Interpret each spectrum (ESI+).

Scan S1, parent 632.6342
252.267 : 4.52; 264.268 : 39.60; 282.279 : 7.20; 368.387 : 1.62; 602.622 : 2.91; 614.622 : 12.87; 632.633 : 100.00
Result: Composition C42H82NO2+; not identified further. Likely class: Sphingolipids. Retention time: 503 s.
Peak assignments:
- 252.267: C17H34N+
- 264.268: C18H34N+
- 282.279: C18H36NO+
- 368.387: C24H50NO+
- 602.622: C41H80NO+ (loss of CH2O)
- 614.622: C42H80NO+ (loss of H2O)
- 632.633: C42H82NO2+ (precursor)

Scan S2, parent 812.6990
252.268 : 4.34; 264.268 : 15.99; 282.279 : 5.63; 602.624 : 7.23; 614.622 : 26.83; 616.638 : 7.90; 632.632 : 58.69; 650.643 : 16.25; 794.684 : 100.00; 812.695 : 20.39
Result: Composition C48H94NO8+; not identified further. Likely class: Sphingolipids. Retention time: 503 s.
Peak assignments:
- 252.268: C17H34N+
- 264.268: C18H34N+
- 282.279: C18H36NO+
- 602.624: C41H80NO+
- 614.622: C42H80NO+ (loss of C6H14O7)
- 616.638: C42H82NO+ (loss of C6H12O7)
- 632.632: C42H82NO2+ (loss of C6H12O6)
- 650.643: C42H84NO3+ (loss of C6H10O5)
- 794.684: C48H92NO7+ (loss of H2O)
- 812.695: C48H94NO8+ (precursor)

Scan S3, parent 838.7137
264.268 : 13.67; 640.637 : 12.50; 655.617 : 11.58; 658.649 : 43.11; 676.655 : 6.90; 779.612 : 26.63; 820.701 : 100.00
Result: Likely formula C50H95NO8 ([M+H]+, ion C50H96NO8+). Likely class: Sphingolipids. Retention time: 504 s.
Peak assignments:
- 264.268: C18H34N+
- 640.637: C44H82NO+ (loss of C6H14O7)
- 655.617: C41H83O5+ (loss of C9H13NO3)
- 658.649: C44H84NO2+ (loss of C6H12O6)
- 676.655: C44H86NO3+ (loss of C6H10O5)
- 820.701: C50H94NO7+ (loss of H2O)

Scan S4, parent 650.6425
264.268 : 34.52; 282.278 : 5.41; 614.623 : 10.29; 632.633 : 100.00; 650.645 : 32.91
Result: Head-group and chain ions give ceramide: Cer 18:1;O2/24:0, C42H83NO3, [M+H]+. Double-bond positions are not determined. Co-elutes with S2, which gives this ion as a fragment: possibly formed in the source. Retention time: 506 s.
Peak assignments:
- 264.268: C18H34N+
- 282.278: C18H36NO+
- 614.623: C42H80NO+ (loss of 2 H2O)
- 632.633: C42H82NO2+ (loss of H2O)
- 650.645: C42H84NO3+ (precursor)

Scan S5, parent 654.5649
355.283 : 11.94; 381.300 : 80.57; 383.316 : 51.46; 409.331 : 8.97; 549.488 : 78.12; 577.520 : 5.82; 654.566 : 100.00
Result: Likely formula C39H72O6 ([M+NH4]+, ion C39H76NO6+). Likely class: Glycerolipids. Retention time: 506 s.
Peak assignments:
- 355.283: C21H39O4+
- 381.300: C23H41O4+
- 383.316: C23H43O4+
- 409.331: C25H45O4+
- 549.488: C35H65O4+ (loss of C4H11NO2)
- 577.520: C37H69O4+ (loss of C2H7NO2)
- 654.566: C39H76NO6+ (precursor)

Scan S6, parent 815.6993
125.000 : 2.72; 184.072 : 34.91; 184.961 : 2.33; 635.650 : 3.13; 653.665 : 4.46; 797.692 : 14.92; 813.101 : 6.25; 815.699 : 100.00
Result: SM 42:1;O2, C47H95N2O6P, [M+H]+; sphingomyelin by its class-specific fragments. Retention time: 507 s.
Peak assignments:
- 125.000: C2H6O4P+
- 184.072: C5H15NO4P+
- 635.650: C46H83+ (loss of CH13N2O6P)
- 815.699: C47H96N2O6P+ (precursor)

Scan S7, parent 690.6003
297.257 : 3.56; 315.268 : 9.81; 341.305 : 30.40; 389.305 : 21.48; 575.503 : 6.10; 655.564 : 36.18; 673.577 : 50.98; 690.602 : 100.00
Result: Level 3: DG 18:0_22:4 | C43H76O5 | [M+NH4]+. Retention time: 508 s.
Peak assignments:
- 297.257: C22H33+
- 315.268: C22H35O+
- 341.305: C21H41O3+
- 389.305: C25H41O3+
- 575.503: C37H67O4+ (loss of C6H13NO)
- 655.564: C43H75O4+ (loss of H2O + NH3)
- 673.577: C43H77O5+ (loss of NH3)
- 690.602: C43H80NO5+ (precursor)

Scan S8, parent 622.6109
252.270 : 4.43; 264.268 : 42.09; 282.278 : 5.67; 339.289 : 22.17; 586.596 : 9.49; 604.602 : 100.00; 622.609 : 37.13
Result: Head-group and chain ions give ceramide: Cer 18:1;O2/22:0, C40H79NO3, [M+H]+. Retention time: 511 s.
Peak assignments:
- 264.268: C18H34N+
- 282.278: C18H36NO+
- 339.289: C21H39O3+
- 604.602: C40H78NO2+ (loss of H2O)
- 622.609: C40H80NO3+ (precursor)

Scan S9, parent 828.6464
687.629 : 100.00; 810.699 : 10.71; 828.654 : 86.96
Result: PE 42:2, C47H90NO8P, [M+H]+; phosphatidylethanolamine by its class-specific fragments. Retention time: 512 s.
Peak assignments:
- 687.629: C45H83O4+ (loss of C2H8NO4P)
- 828.654: C47H91NO8P+ (precursor)

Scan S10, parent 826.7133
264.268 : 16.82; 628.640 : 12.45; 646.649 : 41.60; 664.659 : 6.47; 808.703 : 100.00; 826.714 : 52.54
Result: Likely formula C49H95NO8 ([M+H]+, ion C49H96NO8+). Retention time: 519 s.
Peak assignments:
- 264.268: C18H34N+
- 628.640: C43H82NO+ (loss of C6H14O7)
- 646.649: C43H84NO2+ (loss of C6H12O6)
- 664.659: C43H86NO3+ (loss of C6H10O5)
- 808.703: C49H94NO7+ (loss of H2O)
- 826.714: C49H96NO8+ (precursor)

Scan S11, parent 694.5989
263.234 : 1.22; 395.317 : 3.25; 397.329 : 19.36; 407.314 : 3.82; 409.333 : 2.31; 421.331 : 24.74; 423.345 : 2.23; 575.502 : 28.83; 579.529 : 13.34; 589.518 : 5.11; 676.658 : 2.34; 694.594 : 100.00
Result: Likely formula C42H76O6 ([M+NH4]+, ion C42H80NO6+). Likely class: Glycerolipids. Retention time: 526 s.
Peak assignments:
- 397.329: C24H45O4+
- 407.314: C25H43O4+
- 421.331: C26H45O4+
- 423.345: C26H47O4+
- 575.502: C37H67O4+ (loss of C5H13NO2)
- 589.518: C38H69O4+ (loss of C4H11NO2)
- 694.594: C42H80NO6+ (precursor)

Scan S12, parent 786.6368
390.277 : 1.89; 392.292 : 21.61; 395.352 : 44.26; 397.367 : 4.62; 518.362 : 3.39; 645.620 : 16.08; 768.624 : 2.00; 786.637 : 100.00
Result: Likely formula C45H88NO7P ([M+H]+, ion C45H89NO7P+). Likely class: Glycerophospholipids. Retention time: 526 s.
Peak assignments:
- 395.352: C25H47O3+
- 397.367: C25H49O3+
- 645.620: C43H81O3+ (loss of C2H8NO4P)
- 768.624: C45H87NO6P+ (loss of H2O)
- 786.637: C45H89NO7P+ (precursor)

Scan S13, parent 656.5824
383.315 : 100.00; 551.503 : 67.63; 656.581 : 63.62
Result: [M+NH4]+ of TG 36:0, C39H74O6 (rule-based lipid annotation). Sum composition; the individual chains are not resolved. Retention time: 528 s.
Peak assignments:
- 383.315: C23H43O4+
- 551.503: C35H67O4+ (loss of C4H11NO2)
- 656.581: C39H78NO6+ (precursor)

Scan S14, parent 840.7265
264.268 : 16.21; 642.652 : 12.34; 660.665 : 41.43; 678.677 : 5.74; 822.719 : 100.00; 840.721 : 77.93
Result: Likely formula C50H97NO8 ([M+H]+, ion C50H98NO8+). Likely class: Sphingolipids. Retention time: 532 s.
Peak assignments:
- 264.268: C18H34N+
- 642.652: C44H84NO+ (loss of C6H14O7)
- 660.665: C44H86NO2+ (loss of C6H12O6)
- 678.677: C44H88NO3+ (loss of C6H10O5)
- 822.719: C50H96NO7+ (loss of H2O)
- 840.721: C50H98NO8+ (precursor)

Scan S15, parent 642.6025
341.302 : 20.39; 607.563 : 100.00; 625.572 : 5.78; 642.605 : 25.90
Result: Head-group and chain ions give diacylglycerol: DG 18:0_18:0, C39H76O5, [M+NH4]+. Branching and the place of the chain on the backbone are not determined. Retention time: 533 s.
Peak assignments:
- 607.563: C39H75O4+ (loss of H2O + NH3)
- 625.572: C39H77O5+ (loss of NH3)
- 642.605: C39H80NO5+ (precursor)

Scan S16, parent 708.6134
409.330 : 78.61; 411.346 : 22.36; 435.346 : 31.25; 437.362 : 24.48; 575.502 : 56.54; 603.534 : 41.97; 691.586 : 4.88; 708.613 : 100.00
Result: Lipid: TG 40:2 (C43H78O6, [M+NH4]+). Only the total of carbons and double bonds is known. Retention time: 534 s.
Peak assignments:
- 409.330: C25H45O4+
- 411.346: C25H47O4+
- 435.346: C27H47O4+
- 437.362: C27H49O4+
- 575.502: C37H67O4+ (loss of C6H15NO2)
- 603.534: C39H71O4+ (loss of C4H11NO2)
- 691.586: C43H79O6+ (loss of NH3)
- 708.613: C43H82NO6+ (precursor)

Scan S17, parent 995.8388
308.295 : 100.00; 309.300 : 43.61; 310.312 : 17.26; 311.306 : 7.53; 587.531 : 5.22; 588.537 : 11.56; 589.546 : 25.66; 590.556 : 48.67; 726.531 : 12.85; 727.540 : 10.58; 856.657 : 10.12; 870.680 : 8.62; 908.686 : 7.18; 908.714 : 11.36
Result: Unassigned. Retention time: 538 s.

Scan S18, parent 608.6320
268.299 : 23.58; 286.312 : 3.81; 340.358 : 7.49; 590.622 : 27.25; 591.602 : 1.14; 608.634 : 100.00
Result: Likely formula C40H81NO2 ([M+H]+, ion C40H82NO2+). Likely class: Fatty Acyls. Retention time: 538 s.
Chance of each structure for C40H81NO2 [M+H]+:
- N-[(2S,3R)-3-hydroxyoctadecan-2-yl]docosanamide, CCCCCCCCCCCCCCCCCCCCCC(=O)NC(C)C(O)CCCCCCCCCCCCCCC: 0.30
- CCCCCCCCCCCCCCCCCCCCCC(=O)NC(CO)CCCCCCCCCCCCCCCC (in silico): 0.05
- something else: 0.65
Peak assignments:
- 268.299: C18H38N+
- 340.358: C22H46NO+
- 590.622: C40H80NO+ (loss of H2O)
- 608.634: C40H82NO2+ (precursor)

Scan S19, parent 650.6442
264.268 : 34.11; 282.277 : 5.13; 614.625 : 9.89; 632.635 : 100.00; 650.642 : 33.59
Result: Fragments are those of a ceramide. Mass fits Cer 18:1;O2/24:0, C42H83NO3, as [M+H]+. Retention time: 539 s.
Peak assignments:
- 264.268: C18H34N+
- 282.277: C18H36NO+
- 614.625: C42H80NO+ (loss of 2 H2O)
- 632.635: C42H82NO2+ (loss of H2O)
- 650.642: C42H84NO3+ (precursor)

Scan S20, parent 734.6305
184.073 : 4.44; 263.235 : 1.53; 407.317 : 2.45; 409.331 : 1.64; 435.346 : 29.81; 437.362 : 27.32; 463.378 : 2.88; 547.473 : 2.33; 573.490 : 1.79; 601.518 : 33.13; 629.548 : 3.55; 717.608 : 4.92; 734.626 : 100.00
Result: Level 3: TG 42:3 | C45H80O6 | [M+NH4]+. Only the total of carbons and double bonds is known. Retention time: 539 s.
Peak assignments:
- 263.235: C18H31O+
- 409.331: C25H45O4+
- 435.346: C27H47O4+
- 437.362: C27H49O4+
- 463.378: C29H51O4+
- 547.473: C35H63O4+ (loss of C10H21NO2)
- 601.518: C39H69O4+ (loss of C6H15NO2)
- 629.548: C41H73O4+ (loss of C4H11NO2)
- 734.626: C45H84NO6+ (precursor)

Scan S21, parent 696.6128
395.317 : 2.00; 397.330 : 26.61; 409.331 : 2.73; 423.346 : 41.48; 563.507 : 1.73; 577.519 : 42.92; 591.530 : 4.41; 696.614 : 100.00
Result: Likely formula C42H78O6 ([M+NH4]+, ion C42H82NO6+). Likely class: Glycerolipids. Retention time: 544 s.
Peak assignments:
- 397.330: C24H45O4+
- 409.331: C25H45O4+
- 423.346: C26H47O4+
- 577.519: C37H69O4+ (loss of C5H13NO2)
- 591.530: C38H71O4+ (loss of C4H11NO2)
- 696.614: C42H82NO6+ (precursor)

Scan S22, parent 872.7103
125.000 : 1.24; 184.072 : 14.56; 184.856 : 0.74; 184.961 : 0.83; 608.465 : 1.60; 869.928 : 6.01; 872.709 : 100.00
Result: Level 3: PC 42:1 | C50H98NO8P | [M+H]+. Sum composition; the individual chains are not resolved. Retention time: 544 s.
Peak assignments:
- 125.000: C2H6O4P+
- 184.072: C5H15NO4P+
- 608.465: C32H67NO7P+
- 872.709: C50H99NO8P+ (precursor)

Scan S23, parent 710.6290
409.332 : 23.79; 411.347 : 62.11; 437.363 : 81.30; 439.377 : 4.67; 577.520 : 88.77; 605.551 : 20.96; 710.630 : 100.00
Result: Composition C43H84NO6+; not identified further. Likely class: Glycerolipids. Retention time: 555 s.
Peak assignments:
- 409.332: C25H45O4+
- 411.347: C25H47O4+
- 437.363: C27H49O4+
- 439.377: C27H51O4+
- 710.630: C43H84NO6+ (precursor)

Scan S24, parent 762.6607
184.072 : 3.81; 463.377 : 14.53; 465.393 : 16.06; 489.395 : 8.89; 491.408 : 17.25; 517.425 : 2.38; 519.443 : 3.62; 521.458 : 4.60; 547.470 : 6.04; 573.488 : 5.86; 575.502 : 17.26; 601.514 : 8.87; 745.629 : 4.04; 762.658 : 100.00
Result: Level 3: TG 44:3 | C47H84O6 | [M+NH4]+. Retention time: 560 s.
Peak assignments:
- 463.377: C29H51O4+
- 465.393: C29H53O4+
- 489.395: C31H53O4+
- 491.408: C31H55O4+
- 517.425: C33H57O4+
- 521.458: C33H61O4+
- 547.470: C35H63O4+
- 573.488: C37H65O4+ (loss of C10H23NO2)
- 575.502: C37H67O4+ (loss of C10H21NO2)
- 601.514: C39H69O4+ (loss of C8H19NO2)
- 745.629: C47H85O6+ (loss of NH3)
- 762.658: C47H88NO6+ (precursor)

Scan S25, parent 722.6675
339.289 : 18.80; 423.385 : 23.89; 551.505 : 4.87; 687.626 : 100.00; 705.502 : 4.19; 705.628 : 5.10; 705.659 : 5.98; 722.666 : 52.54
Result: Lipid: DG 18:1_24:1 (C45H84O5, [M+NH4]+). Retention time: 562 s.
Peak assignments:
- 339.289: C21H39O3+
- 551.505: C35H67O4+ (loss of C10H21NO)
- 687.626: C45H83O4+ (loss of H2O + NH3)
- 722.666: C45H88NO5+ (precursor)

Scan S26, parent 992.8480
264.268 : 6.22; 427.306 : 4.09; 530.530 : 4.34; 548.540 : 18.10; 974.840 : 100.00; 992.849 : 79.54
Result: Likely formula C60H113NO9 ([M+H]+, ion C60H114NO9+). Likely class: Sphingolipids. Retention time: 563 s.
Chance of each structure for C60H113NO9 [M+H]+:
- CCCCCCCCC=CCCCCCCCC(=O)OCC1OC(OCC(NC(=O)CCCCCCCCCCCCCCCCC)C(O)C=CCCCCCCCCCCCCC)C(O)C(O)C1O (in silico): 0.09
- CCCCCCC=CCCCCCCCCCC(=O)OC1C(OCC(NC(=O)CCCCCCCCCCCCCCCCC)C(O)C=CCCCCCCCCCCCCC)OC(CO)C(O)C1O (in silico): 0.06
- something else: 0.85
Peak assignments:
- 264.268: C18H34N+
- 548.540: C36H70NO2+
- 974.840: C60H112NO8+ (loss of H2O)
- 992.849: C60H114NO9+ (precursor)

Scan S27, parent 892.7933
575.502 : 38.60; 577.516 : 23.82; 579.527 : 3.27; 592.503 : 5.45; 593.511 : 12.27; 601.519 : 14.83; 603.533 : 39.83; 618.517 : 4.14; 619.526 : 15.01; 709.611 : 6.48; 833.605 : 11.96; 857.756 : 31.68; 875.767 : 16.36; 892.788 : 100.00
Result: Likely formula C55H102O7 ([M+NH4]+, ion C55H106NO7+). Retention time: 570 s.
Peak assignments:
- 575.502: C37H67O4+
- 577.516: C37H69O4+
- 592.503: C37H68O5+•
- 593.511: C37H69O5+
- 603.533: C39H71O4+
- 618.517: C39H70O5+•
- 619.526: C39H71O5+
- 857.756: C55H101O6+ (loss of H2O + NH3)
- 875.767: C55H103O7+ (loss of NH3)
- 892.788: C55H106NO7+ (precursor)

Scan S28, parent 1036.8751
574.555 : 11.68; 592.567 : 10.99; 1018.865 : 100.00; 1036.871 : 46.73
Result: Likely formula C62H117NO10 ([M+H]+, ion C62H118NO10+). Likely class: Sphingolipids. Retention time: 570 s.
Chance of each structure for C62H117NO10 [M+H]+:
- CCCCCCC=CCCCCCCCCCC(=O)OC1C(OCC(NC(=O)C(O)CCCCCCCCCCCCCCCCCC)C(O)C=CCCCCCCCCCCCCC)OC(CO)C(O)C1O: 0.30
- CCCCCCC=CCCCCCCCCCC(=O)OC1C(OCC(NC(=O)C(O)CCCCCCCCCCCCCCCCCCCC)C(O)C=CCCCCCCCCCCC)OC(CO)C(O)C1O: 0.05
- something else: 0.65
Peak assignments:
- 574.555: C38H72NO2+
- 592.567: C38H74NO3+
- 1018.865: C62H116NO9+ (loss of H2O)
- 1036.871: C62H118NO10+ (precursor)

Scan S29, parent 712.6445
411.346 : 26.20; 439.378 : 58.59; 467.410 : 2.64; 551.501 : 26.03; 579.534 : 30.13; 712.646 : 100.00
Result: Level 3: TG 40:0 | C43H82O6 | [M+NH4]+. Sum composition; the individual chains are not resolved. Retention time: 572 s.
Peak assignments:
- 411.346: C25H47O4+
- 439.378: C27H51O4+
- 467.410: C29H55O4+
- 551.501: C35H67O4+ (loss of C8H19NO2)
- 579.534: C37H71O4+ (loss of C6H15NO2)
- 712.646: C43H86NO6+ (precursor)

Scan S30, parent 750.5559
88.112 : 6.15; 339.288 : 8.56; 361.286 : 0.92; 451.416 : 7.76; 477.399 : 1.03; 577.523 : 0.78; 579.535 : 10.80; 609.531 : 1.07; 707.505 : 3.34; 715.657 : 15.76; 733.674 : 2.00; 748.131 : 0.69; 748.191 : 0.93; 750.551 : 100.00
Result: No annotation. Retention time: 577 s.

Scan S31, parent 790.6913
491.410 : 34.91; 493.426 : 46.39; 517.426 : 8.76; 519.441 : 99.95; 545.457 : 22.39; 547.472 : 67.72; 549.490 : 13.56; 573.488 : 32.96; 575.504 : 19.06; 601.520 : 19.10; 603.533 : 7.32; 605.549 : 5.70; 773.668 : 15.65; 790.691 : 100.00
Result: Lipid: TG 46:3 (C49H88O6, [M+NH4]+). Sum composition; the individual chains are not resolved. Retention time: 577 s.
Peak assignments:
- 491.410: C31H55O4+
- 493.426: C31H57O4+
- 517.426: C33H57O4+
- 519.441: C33H59O4+
- 545.457: C35H61O4+
- 547.472: C35H63O4+
- 573.488: C37H65O4+
- 575.504: C37H67O4+
- 601.520: C39H69O4+ (loss of C10H23NO2)
- 603.533: C39H71O4+ (loss of C10H21NO2)
- 605.549: C39H73O4+ (loss of C10H19NO2)
- 790.691: C49H92NO6+ (precursor)

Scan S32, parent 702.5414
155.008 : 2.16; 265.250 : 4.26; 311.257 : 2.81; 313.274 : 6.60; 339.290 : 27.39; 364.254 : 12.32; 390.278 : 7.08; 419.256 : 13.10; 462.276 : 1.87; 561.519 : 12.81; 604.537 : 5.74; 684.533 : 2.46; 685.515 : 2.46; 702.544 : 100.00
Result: Likely formula C39H76NO7P ([M+H]+, ion C39H77NO7P+). Likely class: Glycerophospholipids. Retention time: 579 s.
Peak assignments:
- 265.250: C18H33O+
- 311.257: C19H35O3+
- 313.274: C19H37O3+
- 339.290: C24H37N+•
- 419.256: C21H40O6P+
- 561.519: C37H69O3+ (loss of C2H8NO4P)
- 604.537: C35H75NO4P+ (loss of C4H2O3)
- 684.533: C39H75NO6P+ (loss of H2O)
- 685.515: C39H74O7P+ (loss of NH3)
- 702.544: C39H77NO7P+ (precursor)

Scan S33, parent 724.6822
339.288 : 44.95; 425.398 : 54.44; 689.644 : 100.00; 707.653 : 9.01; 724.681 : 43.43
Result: Likely formula C45H86O5 ([M+NH4]+, ion C45H90NO5+). Likely class: Glycerolipids. Retention time: 579 s.
Peak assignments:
- 339.288: C21H39O3+
- 425.398: C27H53O3+
- 689.644: C45H85O4+ (loss of H2O + NH3)
- 707.653: C45H87O5+ (loss of NH3)
- 724.681: C45H90NO5+ (precursor)

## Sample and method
Organism or sample type: Mus musculus
Study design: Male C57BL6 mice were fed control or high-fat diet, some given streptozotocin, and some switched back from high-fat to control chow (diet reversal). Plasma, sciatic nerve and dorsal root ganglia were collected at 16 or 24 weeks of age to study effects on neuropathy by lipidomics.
Time: 24 weeks of age
Treatment: control diet
Material: sciatic nerve
Strain: C57BL/6
Data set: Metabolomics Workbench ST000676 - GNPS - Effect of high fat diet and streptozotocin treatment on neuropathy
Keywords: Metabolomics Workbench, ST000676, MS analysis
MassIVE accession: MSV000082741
